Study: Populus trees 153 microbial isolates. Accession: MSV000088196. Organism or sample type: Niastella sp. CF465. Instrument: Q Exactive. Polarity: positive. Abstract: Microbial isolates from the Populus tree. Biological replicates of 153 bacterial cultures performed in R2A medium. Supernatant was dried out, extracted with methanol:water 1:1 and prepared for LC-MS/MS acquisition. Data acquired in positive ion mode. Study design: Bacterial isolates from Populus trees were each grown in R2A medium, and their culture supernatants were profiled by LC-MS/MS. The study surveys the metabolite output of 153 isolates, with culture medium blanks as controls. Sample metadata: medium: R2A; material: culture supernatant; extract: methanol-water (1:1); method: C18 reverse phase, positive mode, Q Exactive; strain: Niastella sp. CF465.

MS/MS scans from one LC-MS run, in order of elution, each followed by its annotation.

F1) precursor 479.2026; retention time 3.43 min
120.0809;306, 128.1072;153 C7H14NO+, 136.0758;1000 C8H10NO+,
182.0814;182 C9H12NO3+, 188.0708;221 C11H10NO2+, 201.1236;169 C9H17N2O3+,
204.1384;324 C13H18NO+, 212.0921;253 C10H14NO4+, 252.1232;263 C13H18NO4+,
262.1077;518 C14H16NO4+, 270.1338;558 C13H20NO5+, 298.1285;322 C14H20NO6+,
301.1184;306 C16H17N2O4+, 302.1028;193 C16H16NO5+, 302.1387;115 C17H20NO4+,
319.1653;567 C17H23N2O4+, 320.1133;633 C16H18NO6+, 322.1878;573 C17H26N2O4+•,
323.1912;140, 348.1083;173 C17H18NO7+, 359.1588;126 C16H25NO8+•,
360.1926;131 C21H28O5+•, 365.1712;626 C18H25N2O6+, 366.1760;125,
369.1816;376 C21H25N2O4+, 415.1867;633 C22H27N2O6+ (CH2O2 + H2O lost), 416.1911;127,
433.1979;200 C22H29N2O7+ (CH2O2 lost)
Annotation: Ion C23H31N2O9+, likely [M+H]+ of C23H30N2O9; structure open. Class: Carboxylic acids and derivatives. (p = 0.94)

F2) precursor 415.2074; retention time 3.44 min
120.0809;72, 132.1021;107 C6H14NO2+, 133.0861;104 C6H13O3+,
140.0706;96 C7H10NO2+, 182.1178;78 C10H16NO2+, 183.1495;165 C10H19N2O+,
186.0762;181 C8H12NO4+, 188.0705;73 C11H10NO2+, 189.1234;78 C8H17N2O3+,
200.1282;69 C10H18NO3+, 211.1443;133 C11H19N2O2+, 228.1231;104 C11H18NO4+,
229.1549;110 C11H21N2O3+, 238.1075;163 C12H16NO4+, 252.1233;109 C13H18NO4+,
256.1182;1000 C12H18NO5+, 257.1206;75, 266.1029;62 C13H16NO5+,
270.1338;632 C13H20NO5+, 271.1371;75, 278.1392;61 C15H20NO4+,
283.1290;104 C13H19N2O5+, 284.1135;220 C13H18NO6+, 298.1288;165 C14H20NO6+,
325.1761;300 C16H25N2O5+ (C3H6O3 lost), 326.1794;112, 351.1917;69 C18H27N2O5+ (CH2O2 + H2O lost),
369.2031;80 C18H29N2O6+ (CH2O2 lost)
Annotation: Ion C19H31N2O8+, likely [M+H]+ of C19H30N2O8; structure open. (p = 0.98)

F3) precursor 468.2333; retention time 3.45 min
110.0713;21, 115.0391;22, 116.0706;20,
120.0809;75, 129.1021;22, 136.0759;46 C8H10NO+,
166.0864;39, 171.0652;60 C8H11O4+, 184.0971;24,
189.0759;312 C8H13O5+, 212.0918;88 C10H14NO4+, 240.1233;122 C12H18NO4+,
258.1341;40 C12H20NO5+, 262.1075;21, 263.1393;62 C14H19N2O3+,
268.1182;79 C13H18NO5+, 286.1286;326 C13H20NO6+, 287.1329;37,
355.1478;33, 359.1605;1000 C19H23N2O5+, 360.1639;156,
407.1788;37, 415.1866;33, 423.1776;30,
433.1973;710 C22H29N2O7+ (H2O + NH3 lost), 434.2006;136, 468.2318;105 precursor
Annotation: Ion C22H34N3O8+, likely [M+NH4]+ of C22H30N2O8; structure open. Class: Carboxylic acids and derivatives. (p = 0.97)
